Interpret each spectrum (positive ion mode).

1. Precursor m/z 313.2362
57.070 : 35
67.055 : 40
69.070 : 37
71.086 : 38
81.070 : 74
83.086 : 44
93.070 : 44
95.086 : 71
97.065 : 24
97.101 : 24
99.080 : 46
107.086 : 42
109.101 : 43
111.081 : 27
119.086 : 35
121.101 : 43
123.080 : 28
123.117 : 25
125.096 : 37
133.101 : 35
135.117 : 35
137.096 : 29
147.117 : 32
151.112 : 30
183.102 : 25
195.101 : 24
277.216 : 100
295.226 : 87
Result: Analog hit: FA 18:2;O | [M+H-H2O]+ | delta +34.0055 | +H2O2. (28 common, 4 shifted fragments) That gives C18H33O4+. The link is tentative. It comes off at 288 s.
Assigned peaks: 57.070: C4H9+ | 67.055: C5H7+ | 69.070: C5H9+ | 71.086: C5H11+ | 81.070: C6H9+ | 83.086: C6H11+ | 93.070: C7H9+ | 95.086: C7H11+ | 97.065: C6H9O+ | 97.101: C7H13+ | 99.080: C6H11O+ | 107.086: C8H11+ | 109.101: C8H13+ | 111.081: C7H11O+ | 119.086: C9H11+ | 123.117: C9H15+ | 135.117: C10H15+ | 147.117: C11H15+ | 183.102: C10H15O3+ | 277.216: C18H29O2+ loss of 2 H2O | 295.226: C18H31O3+ loss of H2O

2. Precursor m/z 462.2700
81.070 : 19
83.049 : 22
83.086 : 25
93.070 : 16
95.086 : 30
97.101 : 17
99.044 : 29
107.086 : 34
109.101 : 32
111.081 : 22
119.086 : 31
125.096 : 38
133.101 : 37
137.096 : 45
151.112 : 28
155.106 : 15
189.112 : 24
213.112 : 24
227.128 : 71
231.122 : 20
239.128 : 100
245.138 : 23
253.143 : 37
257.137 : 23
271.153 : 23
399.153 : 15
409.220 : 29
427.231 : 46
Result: Ion C22H40NO9+, likely [M+NH4]+ of C22H36O9; structure open. Confidence 0.91. It comes off at 247 s.
Assigned peaks: 81.070: C6H9+ | 83.049: C5H7O+ | 83.086: C6H11+ | 93.070: C7H9+ | 95.086: C7H11+ | 97.101: C7H13+ | 99.044: C5H7O2+ | 107.086: C8H11+ | 109.101: C8H13+ | 111.081: C7H11O+ | 119.086: C9H11+ | 137.096: C9H13O+ | 151.112: C10H15O+ | 155.106: C9H15O2+ | 189.112: C9H17O4+ | 213.112: C11H17O4+ | 227.128: C12H19O4+ | 231.122: C11H19O5+ | 239.128: C13H19O4+ | 245.138: C12H21O5+ | 253.143: C14H21O4+ | 257.137: C13H21O5+ | 271.153: C14H23O5+ | 409.220: C22H33O7+ loss of 2 H2O + NH3 | 427.231: C22H35O8+ loss of H2O + NH3

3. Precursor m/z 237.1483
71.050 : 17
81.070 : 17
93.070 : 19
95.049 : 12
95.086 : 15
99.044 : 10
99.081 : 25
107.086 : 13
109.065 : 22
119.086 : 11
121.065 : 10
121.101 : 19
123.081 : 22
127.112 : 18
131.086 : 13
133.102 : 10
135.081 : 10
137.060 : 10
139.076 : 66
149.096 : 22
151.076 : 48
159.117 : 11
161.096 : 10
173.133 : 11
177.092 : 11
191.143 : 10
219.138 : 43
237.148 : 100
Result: Level 3: related to the [M+H]+ ion of 1,7,7-Trimethyl-1,2,3,3a,5a,6,7,8-Octahydrocyclopenta[c]pentalene-4-Carboxylic Acid, CC1CCC2C(C(=O)O)=CC3CC(C)(C)CC132, with +O -CH2 (+1.9793 Da). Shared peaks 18, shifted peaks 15. Likely C14H20O3, observed as [M+H]+. Treat the relationship as a lead only. It comes off at 185 s.
Assigned peaks: 71.050: C4H7O+ | 81.070: C6H9+ | 93.070: C7H9+ | 95.049: C6H7O+ | 95.086: C7H11+ | 99.044: C5H7O2+ | 107.086: C8H11+ | 109.065: C7H9O+ | 119.086: C9H11+ | 121.065: C8H9O+ | 131.086: C10H11+ | 135.081: C9H11O+ | 137.060: C8H9O2+ | 139.076: C8H11O2+ loss of C6H10O | 149.096: C10H13O+ loss of C4H8O2 | 151.076: C9H11O2+ loss of C5H10O | 159.117: C12H15+ loss of C2H6O3 | 161.096: C11H13O+ loss of C3H8O2 | 177.092: C11H13O2+ loss of C3H8O | 191.143: C13H19O+ loss of CH2O2 | 219.138: C14H19O2+ loss of H2O | 237.148: C14H21O3+ (precursor)

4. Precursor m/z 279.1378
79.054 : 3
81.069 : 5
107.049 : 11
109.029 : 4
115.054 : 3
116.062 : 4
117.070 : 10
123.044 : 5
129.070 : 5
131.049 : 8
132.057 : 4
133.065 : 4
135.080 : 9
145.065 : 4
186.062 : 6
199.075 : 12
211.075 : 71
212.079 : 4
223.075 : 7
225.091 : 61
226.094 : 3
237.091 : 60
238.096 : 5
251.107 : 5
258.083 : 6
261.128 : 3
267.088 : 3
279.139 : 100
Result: Ion formula C19H19O2+; adduct and structure open. Confidence 0.99. It comes off at 140 s.
Assigned peaks: 79.054: C6H7+ | 81.069: C6H9+ | 107.049: C7H7O+ | 109.029: C6H5O2+ | 115.054: C9H7+ | 117.070: C9H9+ | 123.044: C7H7O2+ | 129.070: C10H9+ | 131.049: C9H7O+ | 133.065: C9H9O+ | 135.080: C9H11O+ | 145.065: C10H9O+ | 199.075: C13H11O2+ loss of C6H8 | 211.075: C14H11O2+ loss of C5H8 | 223.075: C15H11O2+ loss of C4H8 | 225.091: C15H13O2+ loss of C4H6 | 237.091: C16H13O2+ loss of C3H6 | 251.107: C17H15O2+ loss of C2H4 | 261.128: C19H17O+ loss of H2O | 279.139: C19H19O2+ (precursor)

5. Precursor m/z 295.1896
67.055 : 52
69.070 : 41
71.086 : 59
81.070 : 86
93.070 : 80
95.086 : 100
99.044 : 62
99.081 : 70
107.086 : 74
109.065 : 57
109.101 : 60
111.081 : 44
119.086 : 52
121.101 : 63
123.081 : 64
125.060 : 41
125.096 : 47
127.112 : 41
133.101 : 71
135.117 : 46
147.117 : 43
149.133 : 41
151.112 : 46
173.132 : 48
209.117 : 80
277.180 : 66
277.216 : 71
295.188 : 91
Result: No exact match. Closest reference: FA 18:3;O2 ([M+H-H2O]+ 293.2111), shifted by +1.9793 (+O -CH2). 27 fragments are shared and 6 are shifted. That gives C17H27O4+. Treat the relationship as a lead only. It comes off at 236 s.
Assigned peaks: 67.055: C5H7+ | 69.070: C5H9+ | 81.070: C6H9+ | 93.070: C7H9+ | 95.086: C7H11+ | 99.044: C5H7O2+ | 99.081: C6H11O+ | 107.086: C8H11+ | 109.065: C7H9O+ | 109.101: C8H13+ | 111.081: C7H11O+ | 119.086: C9H11+ | 125.060: C7H9O2+ | 135.117: C10H15+ | 147.117: C11H15+ | 151.112: C10H15O+ | 277.180: C17H25O3+ loss of H2O | 295.188: C17H27O4+ (precursor)

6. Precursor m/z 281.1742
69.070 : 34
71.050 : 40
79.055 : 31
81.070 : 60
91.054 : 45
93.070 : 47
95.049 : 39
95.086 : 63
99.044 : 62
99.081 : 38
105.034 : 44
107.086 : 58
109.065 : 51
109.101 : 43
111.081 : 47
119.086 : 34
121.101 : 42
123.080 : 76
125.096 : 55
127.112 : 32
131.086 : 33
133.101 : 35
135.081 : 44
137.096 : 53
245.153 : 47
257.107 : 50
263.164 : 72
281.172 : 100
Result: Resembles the [M+H]+ spectrum of Jasmonic acid (CCC=CCC1C(=O)CCC1CC(=O)O, m/z 211.1329); the precursor differs by +C4H6O. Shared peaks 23, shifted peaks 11. So [M+H]+ of C16H24O4. The link is tentative. It comes off at 220 s.
Assigned peaks: 69.070: C5H9+ | 71.050: C4H7O+ | 79.055: C6H7+ | 81.070: C6H9+ | 91.054: C7H7+ | 93.070: C7H9+ | 95.049: C6H7O+ | 95.086: C7H11+ | 99.044: C5H7O2+ | 107.086: C8H11+ | 109.065: C7H9O+ | 109.101: C8H13+ | 111.081: C7H11O+ | 119.086: C9H11+ | 127.112: C8H15O+ | 131.086: C10H11+ | 135.081: C9H11O+ | 137.096: C9H13O+ | 281.172: C16H25O4+ (precursor)

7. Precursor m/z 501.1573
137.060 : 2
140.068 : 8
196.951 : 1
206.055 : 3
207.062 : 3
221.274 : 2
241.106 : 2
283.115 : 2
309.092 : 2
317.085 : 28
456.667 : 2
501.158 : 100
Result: Ion C20H30NaO13+, likely [M+Na]+ of C20H30O13; structure open. Class: Organooxygen compounds. Confidence 0.94. It comes off at 40 s.
Assigned peaks: 137.060: C8H9O2+ | 206.055: C9H11NaO4+• | 207.062: C9H12NaO4+ | 241.106: C10H18NaO5+ | 283.115: C12H20NaO6+ | 317.085: C11H18NaO9+ | 501.158: C20H30NaO13+ (precursor)

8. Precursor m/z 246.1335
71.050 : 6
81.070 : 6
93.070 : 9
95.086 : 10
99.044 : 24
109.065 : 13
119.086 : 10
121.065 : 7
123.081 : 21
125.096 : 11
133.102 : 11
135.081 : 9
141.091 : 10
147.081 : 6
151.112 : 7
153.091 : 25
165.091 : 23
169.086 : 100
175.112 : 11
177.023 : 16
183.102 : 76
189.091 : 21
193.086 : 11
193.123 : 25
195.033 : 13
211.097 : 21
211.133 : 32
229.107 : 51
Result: Ion C11H20NO5+, likely [M+NH4]+ of C11H16O5; structure open. Confidence 0.97. It comes off at 132 s.
Assigned peaks: 71.050: C4H7O+ | 81.070: C6H9+ | 93.070: C7H9+ | 95.086: C7H11+ | 99.044: C5H7O2+ | 109.065: C7H9O+ | 119.086: C9H11+ | 121.065: C8H9O+ | 135.081: C9H11O+ | 141.091: C8H13O2+ | 147.081: C10H11O+ loss of CH9NO4 | 151.112: C10H15O+ loss of CH5NO4 | 153.091: C9H13O2+ loss of C2H7NO3 | 165.091: C10H13O2+ loss of CH7NO3 | 169.086: C9H13O3+ loss of C2H7NO2 | 183.102: C10H15O3+ loss of CH5NO2 | 193.086: C11H13O3+ loss of 2 H2O + NH3 | 211.097: C11H15O4+ loss of H2O + NH3 | 229.107: C11H17O5+ loss of NH3

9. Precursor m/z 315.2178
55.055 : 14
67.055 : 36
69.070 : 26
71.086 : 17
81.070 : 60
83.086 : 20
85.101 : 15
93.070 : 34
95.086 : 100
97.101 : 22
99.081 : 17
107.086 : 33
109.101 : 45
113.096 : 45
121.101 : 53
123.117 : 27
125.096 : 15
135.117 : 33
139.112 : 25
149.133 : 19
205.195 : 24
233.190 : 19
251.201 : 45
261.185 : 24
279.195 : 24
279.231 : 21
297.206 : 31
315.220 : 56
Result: Level 3: C17H30O5 | [M+H]+ | O=C(O)CCCCCCCCCCC(=O)CCCCC(=O)O or isomer Branching and double-bond position are not determined by this spectrum. (Lipids and lipid-like molecules > Fatty Acyls). It comes off at 278 s.
Assigned peaks: 55.055: C4H7+ | 67.055: C5H7+ | 69.070: C5H9+ | 81.070: C6H9+ | 83.086: C6H11+ | 93.070: C7H9+ | 95.086: C7H11+ | 97.101: C7H13+ | 107.086: C8H11+ | 109.101: C8H13+ | 123.117: C9H15+ | 135.117: C10H15+ | 149.133: C11H17+ | 233.190: C16H25O+ loss of CH6O4 | 251.201: C16H27O2+ loss of CH2O2 + H2O | 261.185: C17H25O2+ loss of 3 H2O | 279.195: C17H27O3+ loss of 2 H2O | 297.206: C17H29O4+ loss of H2O | 315.220: C17H31O5+ (precursor)

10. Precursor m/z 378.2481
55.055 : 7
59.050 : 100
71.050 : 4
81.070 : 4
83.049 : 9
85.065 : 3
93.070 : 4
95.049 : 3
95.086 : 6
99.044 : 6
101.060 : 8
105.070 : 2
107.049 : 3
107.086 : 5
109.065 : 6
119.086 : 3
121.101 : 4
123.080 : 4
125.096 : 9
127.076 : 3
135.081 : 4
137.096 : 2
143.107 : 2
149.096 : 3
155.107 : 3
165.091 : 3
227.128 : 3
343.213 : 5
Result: Ion C18H36NO7+, likely [M+NH4]+ of C18H32O7; structure open. Confidence 0.99. It comes off at 193 s.
Assigned peaks: 55.055: C4H7+ | 59.050: C3H7O+ | 81.070: C6H9+ | 83.049: C5H7O+ | 95.086: C7H11+ | 99.044: C5H7O2+ | 101.060: C5H9O2+ | 107.086: C8H11+ | 109.065: C7H9O+ | 343.213: C18H31O6+ loss of H2O + NH3

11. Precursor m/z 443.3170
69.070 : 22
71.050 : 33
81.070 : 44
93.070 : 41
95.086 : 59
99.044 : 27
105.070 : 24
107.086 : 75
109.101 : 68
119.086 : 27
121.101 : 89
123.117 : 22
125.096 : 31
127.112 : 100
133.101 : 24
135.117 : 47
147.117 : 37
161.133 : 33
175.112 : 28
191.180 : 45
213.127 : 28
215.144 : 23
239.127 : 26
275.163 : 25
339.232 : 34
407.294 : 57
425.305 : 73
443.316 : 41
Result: Ion formula C28H43O4+; adduct and structure open. Confidence 1.00. It comes off at 281 s.
Assigned peaks: 69.070: C5H9+ | 71.050: C4H7O+ | 81.070: C6H9+ | 93.070: C7H9+ | 95.086: C7H11+ | 99.044: C5H7O2+ | 105.070: C8H9+ | 107.086: C8H11+ | 109.101: C8H13+ | 119.086: C9H11+ | 123.117: C9H15+ | 127.112: C8H15O+ | 135.117: C10H15+ | 147.117: C11H15+ | 161.133: C12H17+ | 175.112: C12H15O+ | 191.180: C14H23+ | 213.127: C15H17O+ | 215.144: C15H19O+ | 239.127: C13H19O4+ | 275.163: C17H23O3+ | 339.232: C23H31O2+ | 407.294: C28H39O2+ loss of 2 H2O | 425.305: C28H41O3+ loss of H2O | 443.316: C28H43O4+ (precursor)

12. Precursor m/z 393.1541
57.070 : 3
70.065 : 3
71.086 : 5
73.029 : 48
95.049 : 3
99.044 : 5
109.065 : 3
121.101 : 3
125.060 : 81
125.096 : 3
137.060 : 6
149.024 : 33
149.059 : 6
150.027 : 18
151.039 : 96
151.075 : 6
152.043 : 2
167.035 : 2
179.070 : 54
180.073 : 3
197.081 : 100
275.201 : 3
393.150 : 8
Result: Ion formula C20H25O8+; adduct and structure open. Class: Organooxygen compounds. Confidence 1.00. It comes off at 129 s.
Assigned peaks: 71.086: C5H11+ | 73.029: C3H5O2+ | 99.044: C5H7O2+ | 125.060: C7H9O2+ | 137.060: C8H9O2+ | 149.024: C8H5O3+ | 149.059: C9H9O2+ | 151.039: C8H7O3+ | 151.075: C9H11O2+ | 179.070: C10H11O3+ | 197.081: C10H13O4+

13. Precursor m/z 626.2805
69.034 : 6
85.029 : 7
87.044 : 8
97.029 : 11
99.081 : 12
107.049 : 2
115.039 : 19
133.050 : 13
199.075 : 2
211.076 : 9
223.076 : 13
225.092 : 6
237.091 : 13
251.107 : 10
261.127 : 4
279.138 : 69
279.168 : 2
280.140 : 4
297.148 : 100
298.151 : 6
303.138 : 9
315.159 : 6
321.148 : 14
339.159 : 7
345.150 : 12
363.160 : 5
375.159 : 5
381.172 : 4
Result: Ion C30H44NO13+, likely [M+NH4]+ of C30H40O13; structure open. Class: Lignan glycosides. Confidence 0.99. It comes off at 172 s.
Assigned peaks: 69.034: C4H5O+ | 85.029: C4H5O2+ | 87.044: C4H7O2+ | 97.029: C5H5O2+ | 99.081: C6H11O+ | 115.039: C5H7O3+ | 133.050: C5H9O4+ | 211.076: C14H11O2+ | 223.076: C15H11O2+ | 225.092: C15H13O2+ | 237.091: C16H13O2+ | 251.107: C17H15O2+ | 261.127: C19H17O+ | 279.138: C19H19O2+ | 297.148: C19H21O3+ | 303.138: C21H19O2+ | 315.159: C19H23O4+ | 321.148: C21H21O3+ | 339.159: C21H23O4+

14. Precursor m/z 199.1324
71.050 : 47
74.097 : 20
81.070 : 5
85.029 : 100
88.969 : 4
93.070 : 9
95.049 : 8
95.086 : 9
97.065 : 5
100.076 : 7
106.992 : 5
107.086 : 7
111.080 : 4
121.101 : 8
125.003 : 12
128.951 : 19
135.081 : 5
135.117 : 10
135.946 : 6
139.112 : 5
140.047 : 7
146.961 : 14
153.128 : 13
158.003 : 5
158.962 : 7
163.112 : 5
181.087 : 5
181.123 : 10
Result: Ion C11H19O3+, likely [M+H]+ of C11H18O3; structure open. Confidence 0.93. It comes off at 203 s.
Assigned peaks: 71.050: C4H7O+ | 81.070: C6H9+ | 85.029: C4H5O2+ | 93.070: C7H9+ | 95.049: C6H7O+ | 95.086: C7H11+ | 97.065: C6H9O+ | 107.086: C8H11+ loss of C3H8O3 | 111.080: C7H11O+ loss of C4H8O2 | 135.081: C9H11O+ loss of C2H8O2 | 135.117: C10H15+ loss of CH2O2 + H2O | 139.112: C9H15O+ loss of C2H4O2 | 153.128: C10H17O+ loss of CH2O2 | 163.112: C11H15O+ loss of 2 H2O | 181.123: C11H17O2+ loss of H2O

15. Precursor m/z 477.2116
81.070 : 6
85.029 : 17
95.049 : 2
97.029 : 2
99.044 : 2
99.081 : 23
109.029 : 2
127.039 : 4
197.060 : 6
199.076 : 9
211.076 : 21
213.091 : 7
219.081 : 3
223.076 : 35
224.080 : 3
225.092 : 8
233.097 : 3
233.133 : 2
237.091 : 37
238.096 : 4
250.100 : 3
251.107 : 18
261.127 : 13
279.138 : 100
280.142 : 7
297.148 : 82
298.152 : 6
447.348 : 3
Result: Ion C25H33O9+, likely [M+H]+ of C25H32O9; structure open. Confidence 1.00. It comes off at 176 s.
Assigned peaks: 81.070: C6H9+ | 85.029: C4H5O2+ | 99.081: C6H11O+ | 197.060: C13H9O2+ | 199.076: C13H11O2+ | 211.076: C14H11O2+ | 213.091: C14H13O2+ | 223.076: C15H11O2+ | 225.092: C15H13O2+ | 237.091: C16H13O2+ | 251.107: C17H15O2+ | 261.127: C19H17O+ | 279.138: C19H19O2+ | 297.148: C19H21O3+

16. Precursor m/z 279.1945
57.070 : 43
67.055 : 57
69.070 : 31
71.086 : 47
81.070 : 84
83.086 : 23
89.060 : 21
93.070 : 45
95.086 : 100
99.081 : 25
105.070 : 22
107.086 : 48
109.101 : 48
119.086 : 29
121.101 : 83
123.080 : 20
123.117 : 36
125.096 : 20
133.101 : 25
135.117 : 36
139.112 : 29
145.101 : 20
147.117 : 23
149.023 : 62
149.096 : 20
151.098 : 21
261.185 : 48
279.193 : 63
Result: Level 3: related to FA 18:3;O, with -CH4 (-16.0313 Da). 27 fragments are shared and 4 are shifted. Likely C17H26O3, observed as [M+H]+. The formula is firmer than the structure. It comes off at 280 s.
Assigned peaks: 57.070: C4H9+ | 67.055: C5H7+ | 69.070: C5H9+ | 71.086: C5H11+ | 81.070: C6H9+ | 83.086: C6H11+ | 93.070: C7H9+ | 95.086: C7H11+ | 99.081: C6H11O+ | 105.070: C8H9+ | 107.086: C8H11+ | 109.101: C8H13+ | 119.086: C9H11+ | 123.117: C9H15+ | 135.117: C10H15+ | 145.101: C11H13+ | 147.117: C11H15+ | 149.096: C10H13O+ | 261.185: C17H25O2+ loss of H2O | 279.193: C17H27O3+ (precursor)

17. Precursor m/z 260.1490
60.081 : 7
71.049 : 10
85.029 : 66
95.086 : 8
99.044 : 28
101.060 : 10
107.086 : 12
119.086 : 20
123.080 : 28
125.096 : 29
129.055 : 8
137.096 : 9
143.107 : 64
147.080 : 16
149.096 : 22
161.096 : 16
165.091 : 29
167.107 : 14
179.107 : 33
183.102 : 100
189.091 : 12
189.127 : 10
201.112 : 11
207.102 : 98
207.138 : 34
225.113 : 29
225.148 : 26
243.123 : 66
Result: CAR 5:1;O, C12H21NO5, [M+H]+; acylcarnitine by its class-specific fragments. It comes off at 144 s.
Assigned peaks: 60.081: C3H10N+ | 71.049: C4H7O+ | 85.029: C4H5O2+ | 95.086: C7H11+ | 99.044: C5H7O2+ | 101.060: C5H9O2+ | 107.086: C8H11+ | 119.086: C9H11+ | 129.055: C6H9O3+ | 137.096: C9H13O+ | 143.107: C8H15O2+ | 147.080: C10H11O+ | 149.096: C10H13O+ | 161.096: C11H13O+ loss of CH9NO4 | 165.091: C10H13O2+ loss of C2H9NO3 | 167.107: C10H15O2+ loss of C2H7NO3 | 179.107: C11H15O2+ loss of CH7NO3 | 183.102: C10H15O3+ loss of C2H7NO2 | 189.091: C12H13O2+ loss of H9NO3 | 201.112: C10H17O4+ loss of C2H5NO | 207.102: C12H15O3+ loss of 2 H2O + NH3 | 225.113: C12H17O4+ loss of H2O + NH3 | 243.123: C12H19O5+ loss of NH3

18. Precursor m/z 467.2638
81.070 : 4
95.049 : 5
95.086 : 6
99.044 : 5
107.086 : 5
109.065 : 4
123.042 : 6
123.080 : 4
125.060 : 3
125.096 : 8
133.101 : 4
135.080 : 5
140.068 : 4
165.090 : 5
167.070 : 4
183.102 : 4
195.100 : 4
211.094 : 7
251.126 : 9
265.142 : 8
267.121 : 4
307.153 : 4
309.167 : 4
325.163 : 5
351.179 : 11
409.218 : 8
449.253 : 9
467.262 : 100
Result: Ion C23H40NaO8+, likely [M+Na]+ of C23H40O8; structure open. Confidence 0.93. It comes off at 197 s.
Assigned peaks: 81.070: C6H9+ | 95.049: C6H7O+ | 95.086: C7H11+ | 99.044: C5H7O2+ | 107.086: C8H11+ | 109.065: C7H9O+ | 123.042: C5H8NaO2+ | 125.060: C7H9O2+ | 135.080: C9H11O+ | 165.090: C10H13O2+ | 167.070: C9H11O3+ | 183.102: C10H15O3+ | 195.100: C9H16NaO3+ | 211.094: C9H16NaO4+ | 251.126: C12H20NaO4+ | 265.142: C13H22NaO4+ | 267.121: C12H20NaO5+ | 307.153: C15H24NaO5+ | 309.167: C15H26NaO5+ | 325.163: C15H26NaO6+ | 351.179: C17H28NaO6+ | 409.218: C20H34NaO7+ loss of C3H6O | 449.253: C23H38NaO7+ loss of H2O | 467.262: C23H40NaO8+ (precursor)

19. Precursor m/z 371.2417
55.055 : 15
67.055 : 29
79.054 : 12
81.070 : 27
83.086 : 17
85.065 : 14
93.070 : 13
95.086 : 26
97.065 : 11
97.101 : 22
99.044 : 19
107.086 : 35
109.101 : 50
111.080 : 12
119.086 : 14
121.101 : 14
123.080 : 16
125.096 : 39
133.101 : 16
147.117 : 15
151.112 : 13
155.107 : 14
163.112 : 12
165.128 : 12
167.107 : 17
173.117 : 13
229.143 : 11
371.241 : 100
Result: Ion formula probably C20H35O6+. This ion alone may not settle the call. Confidence 0.87. It comes off at 247 s.
Assigned peaks: 55.055: C4H7+ | 67.055: C5H7+ | 79.054: C6H7+ | 81.070: C6H9+ | 83.086: C6H11+ | 85.065: C5H9O+ | 93.070: C7H9+ | 95.086: C7H11+ | 97.065: C6H9O+ | 97.101: C7H13+ | 99.044: C5H7O2+ | 107.086: C8H11+ | 109.101: C8H13+ | 111.080: C7H11O+ | 119.086: C9H11+ | 147.117: C11H15+ | 151.112: C10H15O+ | 155.107: C9H15O2+ | 163.112: C11H15O+ | 165.128: C11H17O+ | 167.107: C10H15O2+ | 173.117: C9H17O3+ | 229.143: C12H21O4+ | 371.241: C20H35O6+ (precursor)

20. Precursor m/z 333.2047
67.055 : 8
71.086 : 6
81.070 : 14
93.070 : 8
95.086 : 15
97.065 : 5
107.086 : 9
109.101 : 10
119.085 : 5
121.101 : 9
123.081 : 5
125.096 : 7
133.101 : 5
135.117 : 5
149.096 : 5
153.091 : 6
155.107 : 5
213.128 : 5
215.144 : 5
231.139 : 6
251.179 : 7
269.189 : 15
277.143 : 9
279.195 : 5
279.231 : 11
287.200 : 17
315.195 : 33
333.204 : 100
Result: Ion formula C18H30NaO4+; adduct and structure open. This ion alone may not settle the call. Confidence 0.96. It comes off at 254 s.
Assigned peaks: 67.055: C5H7+ | 71.086: C5H11+ | 81.070: C6H9+ | 93.070: C7H9+ | 95.086: C7H11+ | 97.065: C6H9O+ | 107.086: C8H11+ | 109.101: C8H13+ | 119.085: C9H11+ | 135.117: C10H15+ | 149.096: C10H13O+ | 153.091: C9H13O2+ | 155.107: C9H15O2+ | 213.128: C15H17O+ | 215.144: C15H19O+ | 231.139: C15H19O2+ | 269.189: C17H26NaO+ loss of CH2O2 + H2O | 279.195: C17H27O3+ loss of CH3NaO | 287.200: C17H28NaO2+ loss of CH2O2 | 315.195: C18H28NaO3+ loss of H2O | 333.204: C18H30NaO4+ (precursor)

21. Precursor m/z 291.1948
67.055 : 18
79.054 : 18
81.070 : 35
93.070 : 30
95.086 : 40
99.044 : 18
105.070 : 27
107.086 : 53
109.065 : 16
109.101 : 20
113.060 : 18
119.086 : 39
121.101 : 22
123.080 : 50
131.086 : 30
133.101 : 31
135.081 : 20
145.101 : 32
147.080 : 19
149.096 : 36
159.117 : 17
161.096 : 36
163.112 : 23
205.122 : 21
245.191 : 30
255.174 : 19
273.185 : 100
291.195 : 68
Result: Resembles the [M+H-2H2O]+ spectrum of FA 18:2;O3 (m/z 293.2111); the precursor differs by -H2. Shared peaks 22, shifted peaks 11. Ion formula C18H27O3+. The link is tentative. It comes off at 235 s.
Assigned peaks: 67.055: C5H7+ | 79.054: C6H7+ | 81.070: C6H9+ | 93.070: C7H9+ | 95.086: C7H11+ | 105.070: C8H9+ | 107.086: C8H11+ | 109.065: C7H9O+ | 109.101: C8H13+ | 119.086: C9H11+ | 131.086: C10H11+ | 135.081: C9H11O+ | 145.101: C11H13+ | 147.080: C10H11O+ | 149.096: C10H13O+ | 159.117: C12H15+ | 161.096: C11H13O+ | 163.112: C11H15O+ | 245.191: C17H25O+ loss of CH2O2 | 255.174: C18H23O+ loss of 2 H2O | 273.185: C18H25O2+ loss of H2O | 291.195: C18H27O3+ (precursor)

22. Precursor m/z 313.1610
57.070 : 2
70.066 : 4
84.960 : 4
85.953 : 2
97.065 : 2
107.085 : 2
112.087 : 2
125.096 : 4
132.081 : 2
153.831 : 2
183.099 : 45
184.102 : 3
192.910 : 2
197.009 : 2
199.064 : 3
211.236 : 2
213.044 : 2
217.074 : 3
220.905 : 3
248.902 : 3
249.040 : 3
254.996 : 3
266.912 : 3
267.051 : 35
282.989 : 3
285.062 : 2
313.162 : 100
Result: Ion C14H26NaO6+, likely [M+Na]+ of C14H26O6; structure open. Confidence 0.94. It comes off at 51 s.
Assigned peaks: 57.070: C4H9+ | 97.065: C6H9O+ | 107.085: C8H11+ | 183.099: C8H16NaO3+ | 313.162: C14H26NaO6+ (precursor)
Candidates for C14H26O6 [M+Na]+, with the chance of each: ascr#14, CC(CCCCCC(=O)O)OC1OC(C)C(O)CC1O: 0.06 | oscr#14, CC1OC(OCCCCCCCC(=O)O)C(O)CC1O: 0.05 | other: 0.89

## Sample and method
Source: Homo sapiens
Mass spectrometer: Q Exactive
Study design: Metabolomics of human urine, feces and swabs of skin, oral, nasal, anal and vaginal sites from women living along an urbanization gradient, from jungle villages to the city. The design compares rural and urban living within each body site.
Extract: ethanol-water (9:1)
Clinical group: healthy
Material: nasal cavity
Method: C18 positive ESI, Q Exactive
Study: Amerindians UrbanizationGradient
